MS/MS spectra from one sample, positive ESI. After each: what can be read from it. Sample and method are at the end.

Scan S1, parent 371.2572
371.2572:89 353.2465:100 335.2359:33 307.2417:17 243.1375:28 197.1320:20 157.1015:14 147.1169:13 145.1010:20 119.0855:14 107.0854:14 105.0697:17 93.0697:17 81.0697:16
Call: Ion formula C24H35O3+; adduct and structure open. Likely class: Steroids and steroid derivatives. Retention 5.8 min.
Fragment ions: 81.0697 C6H9+; 93.0697 C7H9+; 105.0697 C8H9+; 107.0854 C8H11+; 119.0855 C9H11+; 145.1010 C11H13+; 147.1169 C11H15+; 157.1015 C12H13+; 197.1320 C15H17+ loss of C9H18O3; 243.1375 C16H19O2+ loss of C8H16O; 307.2417 C23H31+ loss of CH2O2 + H2O; 335.2359 C24H31O+ loss of 2 H2O; 353.2465 C24H33O2+ loss of H2O; 371.2572 C24H35O3+ precursor

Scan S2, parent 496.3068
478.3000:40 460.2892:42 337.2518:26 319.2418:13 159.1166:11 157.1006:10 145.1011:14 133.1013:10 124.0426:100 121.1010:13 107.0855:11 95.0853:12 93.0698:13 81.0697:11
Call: Ion formula C27H46NO5S+; adduct and structure open. Likely class: Steroids and steroid derivatives. Retention 5.7 min.
Fragment ions: 81.0697 C6H9+; 93.0698 C7H9+; 95.0853 C7H11+; 107.0855 C8H11+; 121.1010 C9H13+; 124.0426 C3H10NO2S+; 133.1013 C10H13+; 145.1011 C11H13+; 157.1006 C12H13+; 159.1166 C12H15+; 319.2418 C24H31+ loss of C3H15NO5S; 337.2518 C24H33O+ loss of C3H13NO4S; 460.2892 C27H42NO3S+ loss of 2 H2O

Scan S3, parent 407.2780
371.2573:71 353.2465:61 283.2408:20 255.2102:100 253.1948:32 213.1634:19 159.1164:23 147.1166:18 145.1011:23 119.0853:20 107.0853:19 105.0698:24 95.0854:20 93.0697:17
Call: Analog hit: cholic acid | CC(CCC(=O)O)C1CCC2C3C(O)CC4CC(O)CCC4(C)C3CC(O)C12C | [M+H-H2O]+ | delta +15.9949 | +O. Ion formula C24H39O5+. Treat the relationship as a lead only. Retention 5.7 min.
Fragment ions: 93.0697 C7H9+; 95.0854 C7H11+; 105.0698 C8H9+; 107.0853 C8H11+; 119.0853 C9H11+; 145.1011 C11H13+; 147.1166 C11H15+; 159.1164 C12H15+; 213.1634 C16H21+ loss of C8H18O5; 353.2465 C24H33O2+ loss of 3 H2O; 371.2573 C24H35O3+ loss of 2 H2O

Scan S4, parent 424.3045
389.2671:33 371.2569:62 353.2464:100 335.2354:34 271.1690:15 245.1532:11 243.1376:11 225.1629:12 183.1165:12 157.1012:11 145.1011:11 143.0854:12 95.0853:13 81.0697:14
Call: Ion formula C24H42NO5+; adduct and structure open. Likely class: Steroids and steroid derivatives. Retention 5.8 min.
Fragment ions: 81.0697 C6H9+; 95.0853 C7H11+; 143.0854 C11H11+; 145.1011 C11H13+; 157.1012 C12H13+; 183.1165 C14H15+; 225.1629 C17H21+ loss of C7H21NO5; 335.2354 C24H31O+ loss of H11NO4; 353.2464 C24H33O2+ loss of H9NO3; 371.2569 C24H35O3+ loss of 2 H2O + NH3; 389.2671 C24H37O4+ loss of H2O + NH3

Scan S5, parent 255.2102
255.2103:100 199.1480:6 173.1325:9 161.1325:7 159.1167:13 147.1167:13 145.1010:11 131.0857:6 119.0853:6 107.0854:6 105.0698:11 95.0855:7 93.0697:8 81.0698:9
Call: Ion formula C19H27+; adduct and structure open. Retention 5.6 min.
Fragment ions: 81.0698 C6H9+ loss of C13H18; 93.0697 C7H9+ loss of C12H18; 95.0855 C7H11+ loss of C12H16; 105.0698 C8H9+ loss of C11H18; 107.0854 C8H11+ loss of C11H16; 119.0853 C9H11+ loss of C10H16; 131.0857 C10H11+ loss of C9H16; 145.1010 C11H13+ loss of C8H14; 147.1167 C11H15+ loss of C8H12; 159.1167 C12H15+ loss of C7H12; 161.1325 C12H17+ loss of C7H10; 173.1325 C13H17+ loss of C6H10; 199.1480 C15H19+ loss of C4H8; 255.2103 C19H27+ precursor

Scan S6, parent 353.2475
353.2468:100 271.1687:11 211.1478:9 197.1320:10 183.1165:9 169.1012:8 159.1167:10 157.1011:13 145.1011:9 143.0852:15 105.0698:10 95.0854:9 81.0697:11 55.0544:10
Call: Ion formula probably C24H33O2+. May be an in-source fragment. Retention 5.7 min.
Fragment ions: 55.0544 C4H7+; 81.0697 C6H9+; 95.0854 C7H11+; 105.0698 C8H9+; 143.0852 C11H11+; 145.1011 C11H13+; 157.1011 C12H13+ loss of C12H20O2; 159.1167 C12H15+ loss of C12H18O2; 169.1012 C13H13+ loss of C11H20O2; 183.1165 C14H15+ loss of C10H18O2; 197.1320 C15H17+ loss of C9H16O2; 211.1478 C16H19+ loss of C8H14O2; 271.1687 C18H23O2+ loss of C6H10; 353.2468 C24H33O2+ precursor

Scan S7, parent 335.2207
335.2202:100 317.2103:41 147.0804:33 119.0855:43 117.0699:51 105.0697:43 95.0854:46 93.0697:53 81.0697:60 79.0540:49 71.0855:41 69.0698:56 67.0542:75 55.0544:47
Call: Ion formula C20H31O4+; adduct and structure open. Retention 5.5 min.
Fragment ions: 55.0544 C4H7+; 67.0542 C5H7+; 69.0698 C5H9+; 71.0855 C5H11+; 79.0540 C6H7+; 81.0697 C6H9+; 93.0697 C7H9+; 95.0854 C7H11+; 105.0697 C8H9+; 117.0699 C9H9+; 119.0855 C9H11+; 147.0804 C10H11O+ loss of C10H20O3; 317.2103 C20H29O3+ loss of H2O; 335.2202 C20H31O4+ precursor

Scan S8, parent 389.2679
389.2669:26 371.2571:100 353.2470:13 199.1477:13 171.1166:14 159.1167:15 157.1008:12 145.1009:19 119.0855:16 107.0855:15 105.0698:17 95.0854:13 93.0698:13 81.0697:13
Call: Ion formula C24H37O4+; adduct and structure open. Likely class: Steroids and steroid derivatives. Retention 5.5 min.
Fragment ions: 81.0697 C6H9+; 93.0698 C7H9+; 95.0854 C7H11+; 105.0698 C8H9+; 107.0855 C8H11+; 119.0855 C9H11+; 145.1009 C11H13+; 157.1008 C12H13+; 159.1167 C12H15+; 171.1166 C13H15+; 199.1477 C15H19+ loss of C9H18O4; 353.2470 C24H33O2+ loss of 2 H2O; 371.2571 C24H35O3+ loss of H2O; 389.2669 C24H37O4+ precursor

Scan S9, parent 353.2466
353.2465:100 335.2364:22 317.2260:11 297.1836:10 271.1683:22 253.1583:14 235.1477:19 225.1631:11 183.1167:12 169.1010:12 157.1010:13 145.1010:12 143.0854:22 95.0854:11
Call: Ion formula C24H33O2+; adduct and structure open. Likely class: Steroids and steroid derivatives. May be an in-source fragment. Retention 5.8 min.
Fragment ions: 95.0854 C7H11+; 143.0854 C11H11+; 145.1010 C11H13+; 157.1010 C12H13+ loss of C12H20O2; 169.1010 C13H13+ loss of C11H20O2; 183.1167 C14H15+ loss of C10H18O2; 225.1631 C17H21+ loss of C7H12O2; 235.1477 C18H19+ loss of C6H14O2; 253.1583 C18H21O+ loss of C6H12O; 271.1683 C18H23O2+ loss of C6H10; 297.1836 C20H25O2+ loss of C4H8; 317.2260 C24H29+ loss of 2 H2O; 335.2364 C24H31O+ loss of H2O; 353.2465 C24H33O2+ precursor

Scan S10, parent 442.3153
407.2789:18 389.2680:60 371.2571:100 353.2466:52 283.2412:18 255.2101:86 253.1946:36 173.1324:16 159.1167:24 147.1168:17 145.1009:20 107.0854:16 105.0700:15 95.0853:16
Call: C24H44NO6+; most likely C24H40O6 as [M+NH4]+. No structure assigned. Likely class: Steroids and steroid derivatives. Retention 5.6 min.
Candidates for C24H40O6 [M+NH4]+, with the chance of each: 1b,3a,7b-Trihydroxy-5b-cholanoic acid, CC12CCC3C(C(O)CC4CC(O)CC(O)C43C)C1CCC2C(O)CCCC(=O)O (0.05); CC(CC(O)C(=O)O)C1CC(O)C2C3C(O)CC4CC(O)CCC4(C)C3CCC12C (0.04); CC(C(O)CC(=O)O)C1CCC2C3C(O)CC4CC(O)CCC4(C)C3CC(O)C12C (0.03); none of these (0.88)
Fragment ions: 95.0853 C7H11+; 105.0700 C8H9+; 107.0854 C8H11+; 145.1009 C11H13+; 147.1168 C11H15+; 159.1167 C12H15+; 173.1324 C13H17+; 283.2412 C21H31+ loss of C3H13NO6; 353.2466 C24H33O2+ loss of H11NO4; 371.2571 C24H35O3+ loss of H9NO3; 389.2680 C24H37O4+ loss of 2 H2O + NH3; 407.2789 C24H39O5+ loss of H2O + NH3

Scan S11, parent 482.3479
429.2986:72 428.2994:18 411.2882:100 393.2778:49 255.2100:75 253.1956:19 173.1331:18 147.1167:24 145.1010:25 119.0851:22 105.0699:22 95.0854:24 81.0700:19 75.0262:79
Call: C27H48NO6+; most likely C27H44O6 as [M+NH4]+. No structure assigned. Likely class: Steroids and steroid derivatives. Retention 5.8 min.
Fragment ions: 81.0700 C6H9+; 95.0854 C7H11+; 105.0699 C8H9+; 119.0851 C9H11+; 145.1010 C11H13+; 147.1167 C11H15+; 173.1331 C13H17+; 253.1956 C19H25+; 255.2100 C19H27+; 393.2778 C27H37O2+ loss of H11NO4; 411.2882 C27H39O3+ loss of H9NO3; 428.2994 C23H42NO6+ loss of C4H6; 429.2986 C27H41O4+ loss of 2 H2O + NH3

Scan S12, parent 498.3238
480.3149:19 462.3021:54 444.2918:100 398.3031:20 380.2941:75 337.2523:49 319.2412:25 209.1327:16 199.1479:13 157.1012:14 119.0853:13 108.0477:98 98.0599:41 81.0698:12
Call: Ion formula C27H48NO5S+; adduct and structure open. Likely class: Steroids and steroid derivatives. Retention 5.6 min.
Fragment ions: 81.0698 C6H9+; 98.0599 C5H8NO+; 108.0477 C3H10NOS+; 119.0853 C9H11+; 157.1012 C12H13+; 199.1479 C15H19+; 209.1327 C16H17+; 319.2412 C24H31+ loss of C3H17NO5S; 337.2523 C24H33O+ loss of C3H15NO4S; 380.2941 C26H38NO+ loss of CH10O4S; 444.2918 C27H42NO2S+ loss of 3 H2O; 462.3021 C27H44NO3S+ loss of 2 H2O; 480.3149 C27H46NO4S+ loss of H2O

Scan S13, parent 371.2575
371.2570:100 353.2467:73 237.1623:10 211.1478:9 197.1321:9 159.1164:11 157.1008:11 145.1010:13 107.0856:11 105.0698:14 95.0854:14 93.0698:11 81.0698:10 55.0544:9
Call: Ion formula C24H35O3+; adduct and structure open. Likely class: Steroids and steroid derivatives. May be an in-source fragment. Retention 5.7 min.
Fragment ions: 55.0544 C4H7+; 81.0698 C6H9+; 93.0698 C7H9+; 95.0854 C7H11+; 105.0698 C8H9+; 107.0856 C8H11+; 145.1010 C11H13+; 157.1008 C12H13+; 159.1164 C12H15+; 197.1321 C15H17+ loss of C9H18O3; 211.1478 C16H19+ loss of C8H16O3; 353.2467 C24H33O2+ loss of H2O; 371.2570 C24H35O3+ precursor

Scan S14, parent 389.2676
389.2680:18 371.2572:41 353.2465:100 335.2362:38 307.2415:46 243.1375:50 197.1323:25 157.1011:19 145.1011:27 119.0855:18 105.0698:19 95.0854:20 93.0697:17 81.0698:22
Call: Ion formula C24H37O4+; adduct and structure open. Likely class: Steroids and steroid derivatives. Retention 5.8 min.
Fragment ions: 81.0698 C6H9+; 93.0697 C7H9+; 95.0854 C7H11+; 105.0698 C8H9+; 119.0855 C9H11+; 145.1011 C11H13+; 157.1011 C12H13+; 197.1323 C15H17+ loss of C9H20O4; 243.1375 C16H19O2+ loss of C8H18O2; 307.2415 C23H31+ loss of CH6O4; 335.2362 C24H31O+ loss of 3 H2O; 353.2465 C24H33O2+ loss of 2 H2O; 371.2572 C24H35O3+ loss of H2O; 389.2680 C24H37O4+ precursor

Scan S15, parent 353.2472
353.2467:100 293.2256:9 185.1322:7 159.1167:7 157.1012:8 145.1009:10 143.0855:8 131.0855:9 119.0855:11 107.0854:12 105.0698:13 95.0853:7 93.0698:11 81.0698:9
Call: Ion formula probably C24H33O2+. Likely class: Steroids and steroid derivatives. Retention 5.6 min.
Fragment ions: 81.0698 C6H9+; 93.0698 C7H9+; 95.0853 C7H11+; 105.0698 C8H9+; 107.0854 C8H11+; 119.0855 C9H11+; 131.0855 C10H11+; 143.0855 C11H11+; 145.1009 C11H13+; 157.1012 C12H13+ loss of C12H20O2; 159.1167 C12H15+ loss of C12H18O2; 185.1322 C14H17+ loss of C10H16O2; 293.2256 C22H29+ loss of C2H4O2; 353.2467 C24H33O2+ precursor

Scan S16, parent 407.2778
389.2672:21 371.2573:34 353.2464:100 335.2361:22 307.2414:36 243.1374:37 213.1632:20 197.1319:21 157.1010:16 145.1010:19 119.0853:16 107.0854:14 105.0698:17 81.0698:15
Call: [M+H]+ of 3-alpha-7-beta-12-keto (C24H38O5); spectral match. CC(CCC(=O)O)C1CCC2C3C(O)CC4CC(O)CCC4(C)C3CC(=O)C12C. Compound class: Lipids and lipid-like molecules > Steroids and steroid derivatives. Retention 5.8 min.
Fragment ions: 81.0698 C6H9+; 105.0698 C8H9+; 107.0854 C8H11+; 119.0853 C9H11+; 145.1010 C11H13+; 157.1010 C12H13+; 197.1319 C15H17+; 213.1632 C16H21+ loss of C8H18O5; 307.2414 C23H31+ loss of CH8O5; 335.2361 C24H31O+ loss of H8O4; 353.2464 C24H33O2+ loss of 3 H2O; 371.2573 C24H35O3+ loss of 2 H2O; 389.2672 C24H37O4+ loss of H2O

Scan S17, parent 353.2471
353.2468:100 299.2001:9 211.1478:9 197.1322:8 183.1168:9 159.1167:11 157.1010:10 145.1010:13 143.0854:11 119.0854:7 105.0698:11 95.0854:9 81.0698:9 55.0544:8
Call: Ion formula C24H33O2+; adduct and structure open. Likely class: Steroids and steroid derivatives. Retention 5.6 min.
Fragment ions: 55.0544 C4H7+; 81.0698 C6H9+; 95.0854 C7H11+; 105.0698 C8H9+; 119.0854 C9H11+; 143.0854 C11H11+; 145.1010 C11H13+; 157.1010 C12H13+ loss of C12H20O2; 159.1167 C12H15+ loss of C12H18O2; 183.1168 C14H15+ loss of C10H18O2; 197.1322 C15H17+ loss of C9H16O2; 211.1478 C16H19+ loss of C8H14O2; 299.2001 C20H27O2+ loss of C4H6; 353.2468 C24H33O2+ precursor

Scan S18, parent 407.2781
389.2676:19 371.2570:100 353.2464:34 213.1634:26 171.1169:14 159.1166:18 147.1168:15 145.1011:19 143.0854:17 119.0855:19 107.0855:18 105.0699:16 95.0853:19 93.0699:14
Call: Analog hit: cholic acid | CC(CCC(=O)O)C1CCC2C3C(O)CC4CC(O)CCC4(C)C3CC(O)C12C | [M+H-H2O]+ | delta +15.9949 | +O. Ion formula C24H39O5+. Likely change: an extra oxygen (hydroxylated or oxidized form). Treat the relationship as a lead only. Retention 5.5 min.
Fragment ions: 93.0699 C7H9+; 95.0853 C7H11+; 105.0699 C8H9+; 107.0855 C8H11+; 119.0855 C9H11+; 143.0854 C11H11+; 145.1011 C11H13+; 147.1168 C11H15+; 159.1166 C12H15+; 171.1169 C13H15+; 213.1634 C16H21+ loss of C8H18O5; 353.2464 C24H33O2+ loss of 3 H2O; 371.2570 C24H35O3+ loss of 2 H2O; 389.2676 C24H37O4+ loss of H2O

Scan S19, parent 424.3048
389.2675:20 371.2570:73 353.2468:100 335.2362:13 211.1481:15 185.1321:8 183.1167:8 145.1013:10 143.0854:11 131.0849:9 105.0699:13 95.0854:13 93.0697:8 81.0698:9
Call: Level 3: C24H38O5 | [M+NH4]+ | 3-Dehydrocholic acid or isomer | CC(CCC(=O)O)C1CCC2C3C(O)CC4CC(=O)CCC4(C)C3CC(O)C12C. Compound class: Lipids and lipid-like molecules / Steroids and steroid derivatives. Retention 5.7 min.
Fragment ions: 81.0698 C6H9+; 93.0697 C7H9+; 95.0854 C7H11+; 105.0699 C8H9+; 131.0849 C10H11+; 143.0854 C11H11+; 145.1013 C11H13+; 183.1167 C14H15+; 185.1321 C14H17+; 211.1481 C16H19+; 335.2362 C24H31O+ loss of H11NO4; 353.2468 C24H33O2+ loss of H9NO3; 371.2570 C24H35O3+ loss of 2 H2O + NH3

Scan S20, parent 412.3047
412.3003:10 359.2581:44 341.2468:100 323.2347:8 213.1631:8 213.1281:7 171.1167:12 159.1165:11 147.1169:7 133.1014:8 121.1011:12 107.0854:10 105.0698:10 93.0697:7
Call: Ion formula C23H42NO5+; adduct and structure open. Retention 5.8 min.
Fragment ions: 93.0697 C7H9+; 105.0698 C8H9+; 107.0854 C8H11+; 121.1011 C9H13+; 133.1014 C10H13+; 147.1169 C11H15+; 159.1165 C12H15+; 171.1167 C13H15+; 213.1281 C15H17O+ loss of C8H25NO4; 213.1631 C16H21+ loss of C7H21NO5; 341.2468 C23H33O2+ loss of H9NO3; 359.2581 C23H35O3+ loss of 2 H2O + NH3

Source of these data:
Organism: Mus musculus
MS platform: Q Exactive
Sample metadata: material: ileum; extract: 70% methanol
Project: BAAT knockout mouse metabolome
